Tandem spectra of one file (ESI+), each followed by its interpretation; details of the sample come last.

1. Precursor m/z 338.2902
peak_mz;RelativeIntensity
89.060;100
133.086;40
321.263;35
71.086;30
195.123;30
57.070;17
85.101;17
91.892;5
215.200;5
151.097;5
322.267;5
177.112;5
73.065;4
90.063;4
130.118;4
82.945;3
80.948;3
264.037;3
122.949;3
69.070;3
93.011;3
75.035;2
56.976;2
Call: C17H40NO5+; most likely C17H36O5 as [M+NH4]+. No structure assigned. Confidence 0.99. RT 5.1 min.
Chance of each structure for C17H36O5 [M+NH4]+: 2-[2-[2-(2-nonoxyethoxy)ethoxy]ethoxy]ethanol, CCCCCCCCCOCCOCCOCCOCCO: 29%; 2-[2-[2-[2-(7-methyloctoxy)ethoxy]ethoxy]ethoxy]ethanol, CC(C)CCCCCCOCCOCCOCCOCCO: 18%; 2-[2-[2-[2-(6-methyloctoxy)ethoxy]ethoxy]ethoxy]ethanol, CCC(C)CCCCCOCCOCCOCCOCCO: 9%; other: 44%
Fragment ions: m/z 321.263 C17H37O5+; m/z 195.123 C8H19O5+; m/z 151.097 C6H15O4+; m/z 85.101 C6H13+; m/z 73.065 C4H9O+; m/z 71.086 C5H11+; m/z 57.070 C4H9+

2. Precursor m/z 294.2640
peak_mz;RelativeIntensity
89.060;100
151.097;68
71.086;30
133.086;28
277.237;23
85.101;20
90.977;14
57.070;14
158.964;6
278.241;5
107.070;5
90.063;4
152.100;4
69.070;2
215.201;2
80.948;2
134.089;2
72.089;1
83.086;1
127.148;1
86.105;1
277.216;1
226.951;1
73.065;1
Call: C15H36NO4+; most likely C15H32O4 as [M+NH4]+. No structure assigned. Likely class: Organooxygen compounds. Confidence 0.99. RT 5.1 min.
Chance of each structure for C15H32O4 [M+NH4]+: 2-[2-(2-nonoxyethoxy)ethoxy]ethanol, CCCCCCCCCOCCOCCOCCO: 49%; 2-[2-[2-(7-methyloctoxy)ethoxy]ethoxy]ethanol, CC(C)CCCCCCOCCOCCOCCO: 4%; 2-[2-[2-(6-methyloctoxy)ethoxy]ethoxy]ethanol, CCC(C)CCCCCOCCOCCOCCO: 4%; other: 43%
Fragment ions: m/z 277.237 C15H33O4+; m/z 151.097 C6H15O4+; m/z 107.070 C4H11O3+; m/z 85.101 C6H13+; m/z 71.086 C5H11+; m/z 57.070 C4H9+

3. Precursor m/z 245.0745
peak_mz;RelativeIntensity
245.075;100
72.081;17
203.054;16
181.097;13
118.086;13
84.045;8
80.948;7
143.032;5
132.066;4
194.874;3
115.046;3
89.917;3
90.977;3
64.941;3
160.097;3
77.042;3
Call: C7H14N2NaO6+; most likely C7H14N2O6 as [M+Na]+. No structure assigned. This ion alone may not settle the call. Confidence 0.90. RT 0.5 min.
Fragment ions: m/z 245.075 C7H14N2NaO6+ precursor; m/z 203.054 C6H12NaO6+; m/z 143.032 C4H8NaO4+; m/z 132.066 C5H10NO3+; m/z 118.086 C5H12NO2+; m/z 84.045 C4H6NO+; m/z 72.081 C4H10N+

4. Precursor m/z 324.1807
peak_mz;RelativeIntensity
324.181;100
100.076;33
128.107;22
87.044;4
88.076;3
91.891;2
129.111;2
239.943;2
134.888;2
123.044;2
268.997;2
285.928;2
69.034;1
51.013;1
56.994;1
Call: C17H26NO5+; most likely C17H25NO5 as [M+H]+. No structure assigned. Confidence 0.97. RT 2.6 min.
Fragment ions: m/z 324.181 C17H26NO5+ precursor; m/z 128.107 C7H14NO+; m/z 123.044 C7H7O2+; m/z 100.076 C5H10NO+; m/z 88.076 C4H10NO+; m/z 87.044 C4H7O2+

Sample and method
Organism or sample type: Homo sapiens
Instrument: Q Exactive
Material: serum
Data set: U19 T1000 Serum Untargeted Metabolomics
